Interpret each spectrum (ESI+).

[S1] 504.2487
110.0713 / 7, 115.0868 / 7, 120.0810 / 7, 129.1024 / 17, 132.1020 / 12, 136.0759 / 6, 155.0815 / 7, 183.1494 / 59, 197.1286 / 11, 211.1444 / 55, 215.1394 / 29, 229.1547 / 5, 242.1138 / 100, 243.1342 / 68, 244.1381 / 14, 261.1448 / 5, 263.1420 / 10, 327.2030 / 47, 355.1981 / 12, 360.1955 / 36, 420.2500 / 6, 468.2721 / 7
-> C21H38N5O7S+; most likely C21H37N5O7S as [M+H]+. No structure assigned. Likely class: Polypeptides. tR 2.4 min.
Fragment ions: 110.0713 = C5H8N3+; 115.0868 = C5H11N2O+; 120.0810 = C8H10N+; 132.1020 = C6H14NO2+; 136.0759 = C8H10NO+; 155.0815 = C7H11N2O2+; 183.1494 = C10H19N2O+; 197.1286 = C10H17N2O2+; 211.1444 = C11H19N2O2+; 215.1394 = C10H19N2O3+; 229.1547 = C11H21N2O3+; 242.1138 = C10H16N3O4+; 243.1342 = C11H19N2O4+; 261.1448 = C11H21N2O5+; 327.2030 = C15H27N4O4+; 355.1981 = C16H27N4O5+; 360.1955 = C16H30N3O4S+

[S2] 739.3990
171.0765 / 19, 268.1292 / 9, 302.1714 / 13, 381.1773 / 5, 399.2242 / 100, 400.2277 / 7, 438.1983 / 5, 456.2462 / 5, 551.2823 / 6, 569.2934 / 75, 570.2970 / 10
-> No confident match or formula. tR 2.9 min.

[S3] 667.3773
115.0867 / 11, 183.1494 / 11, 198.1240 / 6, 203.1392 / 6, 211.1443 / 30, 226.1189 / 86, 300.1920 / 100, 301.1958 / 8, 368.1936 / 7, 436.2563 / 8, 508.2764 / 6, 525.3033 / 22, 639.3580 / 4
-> Not annotated. tR 2.0 min.

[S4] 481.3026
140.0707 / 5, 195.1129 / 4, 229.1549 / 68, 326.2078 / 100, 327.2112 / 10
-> C24H41N4O6+; most likely C24H40N4O6 as [M+H]+. No structure assigned. Likely class: Polypeptides. tR 4.0 min.
Fragment ions: 140.0707 = C7H10NO2+; 195.1129 = C10H15N2O2+; 229.1549 = C11H21N2O3+; 326.2078 = C16H28N3O4+
Ranked candidates for C24H40N4O6 [M+H]+: CCC(C)C(NC(=O)C1CCCN1C(=O)C1CCCN1C(=O)C(NC(C)=O)C(C)CC)C(=O)O (in silico) (0.12); CCC(C)C(NC(C)=O)C(=O)N1CCCC1C(=O)N1CCCC1C(=O)NC(CC(C)C)C(=O)O (in silico) (0.06); not listed (0.82)

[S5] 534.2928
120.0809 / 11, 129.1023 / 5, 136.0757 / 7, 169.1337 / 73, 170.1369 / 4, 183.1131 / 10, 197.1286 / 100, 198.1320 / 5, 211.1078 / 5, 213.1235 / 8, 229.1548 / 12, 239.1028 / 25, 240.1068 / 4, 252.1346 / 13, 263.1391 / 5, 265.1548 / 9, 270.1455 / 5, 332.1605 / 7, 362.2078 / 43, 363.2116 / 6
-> C26H40N5O7+; most likely C26H39N5O7 as [M+H]+. No structure assigned. Likely class: Polypeptides. tR 2.7 min.
Fragment ions: 120.0809 = C8H10N+; 136.0757 = C8H10NO+; 169.1337 = C9H17N2O+; 183.1131 = C9H15N2O2+; 197.1286 = C10H17N2O2+; 211.1078 = C10H15N2O3+; 213.1235 = C10H17N2O3+; 229.1548 = C11H21N2O3+; 239.1028 = C11H15N2O4+; 252.1346 = C12H18N3O3+; 263.1391 = C14H19N2O3+; 265.1548 = C14H21N2O3+; 270.1455 = C12H20N3O4+; 332.1605 = C17H22N3O4+; 362.2078 = C19H28N3O4+

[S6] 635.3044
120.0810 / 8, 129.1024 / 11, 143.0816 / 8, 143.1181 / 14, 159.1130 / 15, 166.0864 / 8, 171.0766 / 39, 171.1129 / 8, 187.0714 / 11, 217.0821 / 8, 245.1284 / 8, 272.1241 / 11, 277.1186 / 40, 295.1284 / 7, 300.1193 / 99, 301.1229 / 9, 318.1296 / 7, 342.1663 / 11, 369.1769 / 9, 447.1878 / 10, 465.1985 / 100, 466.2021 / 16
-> C29H43N6O10+; most likely C29H42N6O10 as [M+H]+. No structure assigned. Likely class: Carboxylic acids and derivatives. tR 2.6 min.
Fragment ions: 120.0810 = C8H10N+; 143.0816 = C6H11N2O2+; 143.1181 = C7H15N2O+; 159.1130 = C7H15N2O2+; 166.0864 = C9H12NO2+; 171.0766 = C7H11N2O3+; 171.1129 = C8H15N2O2+; 187.0714 = C7H11N2O4+; 217.0821 = C8H13N2O5+; 245.1284 = C14H17N2O2+; 272.1241 = C11H18N3O5+; 277.1186 = C14H17N2O4+; 295.1284 = C14H19N2O5+; 300.1193 = C12H18N3O6+; 318.1296 = C12H20N3O7+; 342.1663 = C15H24N3O6+; 447.1878 = C21H27N4O7+; 465.1985 = C21H29N4O8+

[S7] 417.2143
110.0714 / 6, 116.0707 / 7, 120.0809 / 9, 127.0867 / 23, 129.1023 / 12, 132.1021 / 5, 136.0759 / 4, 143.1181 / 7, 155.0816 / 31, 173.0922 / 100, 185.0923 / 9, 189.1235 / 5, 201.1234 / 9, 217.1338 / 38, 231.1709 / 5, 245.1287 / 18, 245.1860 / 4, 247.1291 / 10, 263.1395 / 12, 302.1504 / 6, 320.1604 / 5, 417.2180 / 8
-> C21H29N4O5+; most likely C21H28N4O5 as [M+H]+. No structure assigned. tR 2.4 min.
Fragment ions: 110.0714 = C5H8N3+; 116.0707 = C5H10NO2+; 120.0809 = C8H10N+; 127.0867 = C6H11N2O+; 132.1021 = C6H14NO2+; 136.0759 = C8H10NO+; 143.1181 = C7H15N2O+; 155.0816 = C7H11N2O2+; 173.0922 = C7H13N2O3+; 185.0923 = C8H13N2O3+; 189.1235 = C8H17N2O3+; 201.1234 = C9H17N2O3+; 217.1338 = C13H17N2O+; 231.1709 = C11H23N2O3+; 245.1287 = C14H17N2O2+; 247.1291 = C10H19N2O5+; 263.1395 = C14H19N2O3+; 302.1504 = C16H20N3O3+; 320.1604 = C16H22N3O4+ (loss of C5H7NO); 417.2180 = C21H29N4O5+ (precursor)
Ranked candidates for C21H28N4O5 [M+H]+: O=C(O)CNC(=O)C1CCCN1C(=O)C(Cc1ccccc1)NC(=O)C1CCCN1 (0.52); not listed (0.48)

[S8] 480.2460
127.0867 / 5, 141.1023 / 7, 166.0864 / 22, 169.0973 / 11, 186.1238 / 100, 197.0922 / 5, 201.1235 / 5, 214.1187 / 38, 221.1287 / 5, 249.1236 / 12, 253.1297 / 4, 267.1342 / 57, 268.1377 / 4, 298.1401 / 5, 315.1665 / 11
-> C22H34N5O7+; most likely C22H33N5O7 as [M+H]+. No structure assigned. Likely class: Polypeptides. tR 2.5 min.
Fragment ions: 127.0867 = C6H11N2O+; 141.1023 = C7H13N2O+; 166.0864 = C9H12NO2+; 169.0973 = C8H13N2O2+; 186.1238 = C8H16N3O2+; 197.0922 = C9H13N2O3+; 201.1235 = C9H17N2O3+; 214.1187 = C9H16N3O3+; 221.1287 = C12H17N2O2+; 249.1236 = C13H17N2O3+; 253.1297 = C11H17N4O3+; 267.1342 = C13H19N2O4+; 298.1401 = C13H20N3O5+; 315.1665 = C13H23N4O5+
Ranked candidates for C22H33N5O7 [M+H]+: CC(C)C(NC(=O)C(N)CC(N)=O)C(=O)NC(C(=O)NC(Cc1ccccc1)C(=O)O)C(C)O (in silico) (0.10); not listed (0.90)

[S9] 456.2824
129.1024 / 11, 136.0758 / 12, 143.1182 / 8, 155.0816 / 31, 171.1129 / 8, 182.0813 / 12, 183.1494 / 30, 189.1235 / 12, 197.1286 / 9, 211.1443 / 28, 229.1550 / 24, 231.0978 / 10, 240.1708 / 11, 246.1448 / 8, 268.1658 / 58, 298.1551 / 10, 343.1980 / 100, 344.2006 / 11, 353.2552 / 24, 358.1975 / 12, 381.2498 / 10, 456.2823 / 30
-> C21H38N5O6+; most likely C21H37N5O6 as [M+H]+. No structure assigned. Likely class: Polypeptides. tR 2.5 min.
Fragment ions: 136.0758 = C8H10NO+; 143.1182 = C7H15N2O+; 155.0816 = C7H11N2O2+; 171.1129 = C8H15N2O2+; 182.0813 = C9H12NO3+; 183.1494 = C10H19N2O+; 189.1235 = C8H17N2O3+; 197.1286 = C10H17N2O2+; 211.1443 = C11H19N2O2+; 229.1550 = C11H21N2O3+; 231.0978 = C9H15N2O5+; 240.1708 = C12H22N3O2+; 246.1448 = C10H20N3O4+; 268.1658 = C13H22N3O3+; 343.1980 = C15H27N4O5+; 353.2552 = C18H33N4O3+; 358.1975 = C16H28N3O6+ (loss of C5H10N2); 381.2498 = C19H33N4O4+ (loss of C2H5NO2); 456.2823 = C21H38N5O6+ (precursor)

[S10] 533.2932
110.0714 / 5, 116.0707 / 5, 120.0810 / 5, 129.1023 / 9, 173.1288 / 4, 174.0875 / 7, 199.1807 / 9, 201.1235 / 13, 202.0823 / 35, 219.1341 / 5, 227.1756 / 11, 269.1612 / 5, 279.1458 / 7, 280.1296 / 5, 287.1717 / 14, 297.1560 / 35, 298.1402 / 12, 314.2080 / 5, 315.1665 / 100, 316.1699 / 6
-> C22H41N6O9+; most likely C22H40N6O9 as [M+H]+. No structure assigned. tR 2.2 min.
Fragment ions: 110.0714 = C5H8N3+; 116.0707 = C5H10NO2+; 120.0810 = C8H10N+; 173.1288 = C8H17N2O2+; 174.0875 = C6H12N3O3+; 199.1807 = C11H23N2O+; 201.1235 = C9H17N2O3+; 202.0823 = C7H12N3O4+; 219.1341 = C9H19N2O4+; 227.1756 = C12H23N2O2+; 269.1612 = C12H21N4O3+; 279.1458 = C13H19N4O3+; 280.1296 = C13H18N3O4+; 287.1717 = C12H23N4O4+; 297.1560 = C13H21N4O4+; 298.1402 = C13H20N3O5+; 314.2080 = C15H28N3O4+

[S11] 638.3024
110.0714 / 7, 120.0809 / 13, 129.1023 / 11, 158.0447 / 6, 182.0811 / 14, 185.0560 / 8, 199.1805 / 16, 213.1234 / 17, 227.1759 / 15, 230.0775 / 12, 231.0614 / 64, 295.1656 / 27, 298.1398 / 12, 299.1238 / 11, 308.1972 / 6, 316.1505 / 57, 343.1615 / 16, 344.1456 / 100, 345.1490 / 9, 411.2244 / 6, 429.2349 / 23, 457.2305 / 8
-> C29H44N5O11+; most likely C29H43N5O11 as [M+H]+. No structure assigned. tR 2.9 min.
Fragment ions: 110.0714 = C5H8N3+; 120.0809 = C8H10N+; 158.0447 = C6H8NO4+; 182.0811 = C9H12NO3+; 185.0560 = C7H9N2O4+; 199.1805 = C11H23N2O+; 213.1234 = C10H17N2O3+; 227.1759 = C12H23N2O2+; 230.0775 = C8H12N3O5+; 231.0614 = C8H11N2O6+; 295.1656 = C15H23N2O4+; 298.1398 = C13H20N3O5+; 299.1238 = C13H19N2O6+; 308.1972 = C16H26N3O3+; 316.1505 = C13H22N3O6+; 344.1456 = C14H22N3O7+; 457.2305 = C20H33N4O8+

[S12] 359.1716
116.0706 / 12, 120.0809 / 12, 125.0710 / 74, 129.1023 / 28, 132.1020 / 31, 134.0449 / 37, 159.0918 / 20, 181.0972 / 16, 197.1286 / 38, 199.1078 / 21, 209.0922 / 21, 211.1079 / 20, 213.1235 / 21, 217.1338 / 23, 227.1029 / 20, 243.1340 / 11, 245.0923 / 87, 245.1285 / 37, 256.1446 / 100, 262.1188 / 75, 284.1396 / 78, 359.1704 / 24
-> C18H23N4O4+; most likely C18H22N4O4 as [M+H]+. No structure assigned. tR 1.7 min.
Fragment ions: 116.0706 = C5H10NO2+; 120.0809 = C8H10N+; 125.0710 = C6H9N2O+; 132.1020 = C6H14NO2+; 134.0449 = C4H8NO4+; 159.0918 = C10H11N2+; 181.0972 = C9H13N2O2+; 197.1286 = C10H17N2O2+; 199.1078 = C9H15N2O3+; 209.0922 = C10H13N2O3+; 211.1079 = C10H15N2O3+; 213.1235 = C10H17N2O3+; 217.1338 = C13H17N2O+; 227.1029 = C10H15N2O4+; 243.1340 = C11H19N2O4+; 245.0923 = C13H13N2O3+; 245.1285 = C14H17N2O2+; 256.1446 = C15H18N3O+; 262.1188 = C13H16N3O3+ (loss of C5H7NO); 284.1396 = C16H18N3O2+ (loss of C2H5NO2); 359.1704 = C18H23N4O4+ (precursor)
Ranked candidates for C18H22N4O4 [M+H]+: O=C(O)CNC(=O)C(Cc1c[nH]c2ccccc12)NC(=O)C1CCCN1 (0.38); not listed (0.62)

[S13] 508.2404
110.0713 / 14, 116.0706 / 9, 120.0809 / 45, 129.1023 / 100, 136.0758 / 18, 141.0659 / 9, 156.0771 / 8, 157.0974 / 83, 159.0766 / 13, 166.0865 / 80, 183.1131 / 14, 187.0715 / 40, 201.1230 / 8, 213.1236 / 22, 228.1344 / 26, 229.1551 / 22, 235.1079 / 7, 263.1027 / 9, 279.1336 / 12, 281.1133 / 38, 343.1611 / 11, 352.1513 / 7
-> C23H34N5O8+; most likely C23H33N5O8 as [M+H]+. No structure assigned. Likely class: Carboxylic acids and derivatives. tR 2.5 min.
Fragment ions: 110.0713 = C5H8N3+; 116.0706 = C5H10NO2+; 120.0809 = C8H10N+; 136.0758 = C8H10NO+; 141.0659 = C6H9N2O2+; 156.0771 = C6H10N3O2+; 157.0974 = C7H13N2O2+; 159.0766 = C6H11N2O3+; 166.0865 = C9H12NO2+; 183.1131 = C9H15N2O2+; 187.0715 = C7H11N2O4+; 201.1230 = C9H17N2O3+; 213.1236 = C10H17N2O3+; 228.1344 = C10H18N3O3+; 229.1551 = C11H21N2O3+; 235.1079 = C12H15N2O3+; 263.1027 = C13H15N2O4+; 279.1336 = C14H19N2O4+; 281.1133 = C13H17N2O5+; 343.1611 = C14H23N4O6+; 352.1513 = C16H22N3O6+

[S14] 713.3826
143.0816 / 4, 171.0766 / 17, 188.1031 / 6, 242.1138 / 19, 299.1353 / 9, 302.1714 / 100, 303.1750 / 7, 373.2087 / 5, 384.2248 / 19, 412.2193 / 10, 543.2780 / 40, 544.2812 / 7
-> Composition C34H54N6NaO9+; not identified further. This ion alone may not settle the call. tR 2.7 min.
Fragment ions: 143.0816 = C6H11N2O2+; 171.0766 = C7H11N2O3+; 188.1031 = C7H14N3O3+; 242.1138 = C10H16N3O4+; 299.1353 = C12H19N4O5+; 302.1714 = C13H24N3O5+; 412.2193 = C18H30N5O6+

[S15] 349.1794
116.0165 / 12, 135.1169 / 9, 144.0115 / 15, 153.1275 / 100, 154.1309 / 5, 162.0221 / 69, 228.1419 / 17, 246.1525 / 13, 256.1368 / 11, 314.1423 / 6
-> C15H29N2O5S+; most likely C15H28N2O5S as [M+H]+. No structure assigned. Likely class: Carboxylic acids and derivatives. tR 4.2 min.
Fragment ions: 116.0165 = C4H6NOS+; 135.1169 = C10H15+; 144.0115 = C5H6NO2S+; 153.1275 = C10H17O+; 162.0221 = C5H8NO3S+; 228.1419 = C12H22NOS+; 246.1525 = C12H24NO2S+; 256.1368 = C13H22NO2S+ (loss of C2H7NO3); 314.1423 = C15H24NO4S+ (loss of H2O + NH3)

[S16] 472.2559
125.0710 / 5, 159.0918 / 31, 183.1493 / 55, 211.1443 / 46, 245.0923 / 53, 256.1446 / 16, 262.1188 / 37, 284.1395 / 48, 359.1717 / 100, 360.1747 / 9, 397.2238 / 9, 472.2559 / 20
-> C24H34N5O5+; most likely C24H33N5O5 as [M+H]+. No structure assigned. Likely class: Polypeptides. tR 3.1 min.
Fragment ions: 125.0710 = C6H9N2O+; 159.0918 = C10H11N2+; 183.1493 = C10H19N2O+; 211.1443 = C11H19N2O2+; 245.0923 = C13H13N2O3+; 256.1446 = C15H18N3O+; 262.1188 = C13H16N3O3+; 284.1395 = C16H18N3O2+; 359.1717 = C18H23N4O4+; 397.2238 = C22H29N4O3+ (loss of C2H5NO2); 472.2559 = C24H34N5O5+ (precursor)
Ranked candidates for C24H33N5O5 [M+H]+: CC(C)CC(N)C(=O)N1CCCC1C(=O)NC(Cc1c[nH]c2ccccc12)C(=O)NCC(=O)O (in silico) (0.05); CCC(C)C(N)C(=O)N1CCCC1C(=O)NC(Cc1c[nH]c2ccccc12)C(=O)NCC(=O)O (in silico) (0.05); not listed (0.90)

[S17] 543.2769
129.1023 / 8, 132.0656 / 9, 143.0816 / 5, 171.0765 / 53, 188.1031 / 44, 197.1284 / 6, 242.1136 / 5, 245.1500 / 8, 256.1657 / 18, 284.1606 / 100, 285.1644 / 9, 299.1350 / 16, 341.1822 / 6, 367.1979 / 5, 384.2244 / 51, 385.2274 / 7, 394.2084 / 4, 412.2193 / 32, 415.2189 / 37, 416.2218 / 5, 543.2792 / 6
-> C23H39N6O9+; most likely C23H38N6O9 as [M+H]+. No structure assigned. tR 1.7 min.
Fragment ions: 132.0656 = C5H10NO3+; 143.0816 = C6H11N2O2+; 171.0765 = C7H11N2O3+; 188.1031 = C7H14N3O3+; 197.1284 = C10H17N2O2+; 242.1136 = C10H16N3O4+; 245.1500 = C11H21N2O4+; 256.1657 = C12H22N3O3+; 284.1606 = C13H22N3O4+; 412.2193 = C18H30N5O6+; 415.2189 = C18H31N4O7+; 543.2792 = C23H39N6O9+ (precursor)

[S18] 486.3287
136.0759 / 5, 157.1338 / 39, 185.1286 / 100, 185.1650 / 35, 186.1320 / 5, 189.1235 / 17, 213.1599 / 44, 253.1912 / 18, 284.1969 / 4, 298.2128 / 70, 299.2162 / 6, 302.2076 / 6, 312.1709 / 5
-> C23H44N5O6+; most likely C23H43N5O6 as [M+H]+. No structure assigned. tR 2.6 min.
Fragment ions: 136.0759 = C8H10NO+; 157.1338 = C8H17N2O+; 185.1286 = C9H17N2O2+; 185.1650 = C10H21N2O+; 189.1235 = C8H17N2O3+; 213.1599 = C11H21N2O2+; 253.1912 = C14H25N2O2+; 284.1969 = C14H26N3O3+; 298.2128 = C15H28N3O3+; 302.2076 = C14H28N3O4+

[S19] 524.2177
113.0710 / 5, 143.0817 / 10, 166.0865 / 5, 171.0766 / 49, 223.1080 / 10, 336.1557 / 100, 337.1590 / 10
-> C23H34N5O7S+; most likely C23H33N5O7S as [M+H]+. No structure assigned. Likely class: Carboxylic acids and derivatives. tR 2.7 min.
Fragment ions: 113.0710 = C5H9N2O+; 143.0817 = C6H11N2O2+; 166.0865 = C9H12NO2+; 171.0766 = C7H11N2O3+; 223.1080 = C11H15N2O3+; 336.1557 = C16H22N3O5+
Ranked candidates for C23H33N5O7S [M+H]+: CSCCC(NC(=O)CN)C(=O)N1CC(O)CC1C(=O)NCC(=O)NC(Cc1ccccc1)C(=O)O (in silico) (0.17); not listed (0.83)

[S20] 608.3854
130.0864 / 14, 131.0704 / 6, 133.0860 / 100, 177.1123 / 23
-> Composition C26H58NO14+; not identified further. Likely class: Organooxygen compounds. tR 3.0 min.
Fragment ions: 131.0704 = C6H11O3+; 133.0860 = C6H13O3+; 177.1123 = C8H17O4+

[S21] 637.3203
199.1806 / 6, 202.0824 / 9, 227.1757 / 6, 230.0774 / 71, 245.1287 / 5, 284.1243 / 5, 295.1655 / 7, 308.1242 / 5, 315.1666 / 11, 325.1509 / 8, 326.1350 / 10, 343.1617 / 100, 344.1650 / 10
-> C29H45N6O10+; most likely C29H44N6O10 as [M+H]+. No structure assigned. tR 2.8 min.
Fragment ions: 199.1806 = C11H23N2O+; 202.0824 = C7H12N3O4+; 227.1757 = C12H23N2O2+; 230.0774 = C8H12N3O5+; 245.1287 = C14H17N2O2+; 284.1243 = C12H18N3O5+; 295.1655 = C15H23N2O4+; 308.1242 = C14H18N3O5+; 315.1666 = C13H23N4O5+; 326.1350 = C14H20N3O6+; 343.1617 = C14H23N4O6+

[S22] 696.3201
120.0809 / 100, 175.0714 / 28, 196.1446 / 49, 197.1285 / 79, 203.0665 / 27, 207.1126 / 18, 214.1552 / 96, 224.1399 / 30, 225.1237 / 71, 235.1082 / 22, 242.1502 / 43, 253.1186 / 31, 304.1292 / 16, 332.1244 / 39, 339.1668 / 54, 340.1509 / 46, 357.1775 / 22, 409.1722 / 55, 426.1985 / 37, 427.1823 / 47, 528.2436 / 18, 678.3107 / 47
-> C30H46N7O12+; most likely C30H45N7O12 as [M+H]+. No structure assigned. Likely class: Polypeptides. tR 2.3 min.
Fragment ions: 120.0809 = C8H10N+; 175.0714 = C6H11N2O4+; 196.1446 = C10H18N3O+; 197.1285 = C10H17N2O2+; 203.0665 = C7H11N2O5+; 207.1126 = C11H15N2O2+; 214.1552 = C10H20N3O2+; 224.1399 = C11H18N3O2+; 225.1237 = C11H17N2O3+; 235.1082 = C12H15N2O3+; 242.1502 = C11H20N3O3+; 253.1186 = C12H17N2O4+; 304.1292 = C15H18N3O4+; 339.1668 = C15H23N4O5+; 357.1775 = C15H25N4O6+; 678.3107 = C30H44N7O11+ (loss of H2O)

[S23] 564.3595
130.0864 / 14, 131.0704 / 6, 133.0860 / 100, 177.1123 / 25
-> dodecaethylene glycol, OCCOCCOCCOCCOCCOCCOCCOCCOCCOCCOCCOCCO; C24H50O13, [M+NH4]+. No standard was run. Likely class: Organooxygen compounds. tR 2.9 min.
Fragment ions: 131.0704 = C6H11O3+; 133.0860 = C6H13O3+ (*CCOCCOCCO); 177.1123 = C8H17O4+ (*CCOCCOCCOCCO)
Ranked candidates for C24H50O13 [M+NH4]+: dodecaethylene glycol, OCCOCCOCCOCCOCCOCCOCCOCCOCCOCCOCCOCCO (0.90); not listed (0.10)

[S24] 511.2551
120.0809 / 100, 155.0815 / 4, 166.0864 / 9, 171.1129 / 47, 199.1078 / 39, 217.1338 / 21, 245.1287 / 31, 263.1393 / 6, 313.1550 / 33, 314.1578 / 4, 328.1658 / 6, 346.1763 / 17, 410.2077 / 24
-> C27H35N4O6+; most likely C27H34N4O6 as [M+H]+. No structure assigned. Likely class: Polypeptides. tR 3.4 min.
Fragment ions: 120.0809 = C8H10N+; 155.0815 = C7H11N2O2+; 166.0864 = C9H12NO2+; 171.1129 = C8H15N2O2+; 199.1078 = C9H15N2O3+; 217.1338 = C13H17N2O+; 245.1287 = C14H17N2O2+; 263.1393 = C14H19N2O3+; 313.1550 = C18H21N2O3+; 328.1658 = C18H22N3O3+; 346.1763 = C18H24N3O4+; 410.2077 = C23H28N3O4+
Ranked candidates for C27H34N4O6 [M+H]+: CC(O)C(N)C(=O)N1CCCC1C(=O)NC(Cc1ccccc1)C(=O)NC(Cc1ccccc1)C(=O)O (in silico) (0.19); not listed (0.81)

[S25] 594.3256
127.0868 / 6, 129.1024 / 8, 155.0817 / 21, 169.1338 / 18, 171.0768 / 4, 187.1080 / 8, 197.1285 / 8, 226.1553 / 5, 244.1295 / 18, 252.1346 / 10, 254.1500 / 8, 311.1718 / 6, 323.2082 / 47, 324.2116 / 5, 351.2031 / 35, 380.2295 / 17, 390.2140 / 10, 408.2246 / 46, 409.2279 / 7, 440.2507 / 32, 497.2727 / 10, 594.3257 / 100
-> C27H44N7O8+; most likely C27H43N7O8 as [M+H]+. No structure assigned. Likely class: Polypeptides. tR 1.8 min.
Fragment ions: 127.0868 = C6H11N2O+; 155.0817 = C7H11N2O2+; 169.1338 = C9H17N2O+; 171.0768 = C7H11N2O3+; 187.1080 = C8H15N2O3+; 197.1285 = C10H17N2O2+; 226.1553 = C11H20N3O2+; 244.1295 = C10H18N3O4+; 252.1346 = C12H18N3O3+; 254.1500 = C12H20N3O3+; 311.1718 = C14H23N4O4+; 323.2082 = C16H27N4O3+; 408.2246 = C19H30N5O5+; 440.2507 = C20H34N5O6+; 497.2727 = C22H37N6O7+ (loss of C5H7NO); 594.3257 = C27H44N7O8+ (precursor)

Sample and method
Source: Rhodococcus sp. OK270
MS platform: Q Exactive
Extract: methanol-water (1:1)
Method: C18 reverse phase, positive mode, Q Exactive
Medium: R2A
Strain: Rhodococcus sp. OK270
Material: culture supernatant
Data set: Populus trees 153 microbial isolates
Tags: Populus tree, Plant-microbiome
Accession: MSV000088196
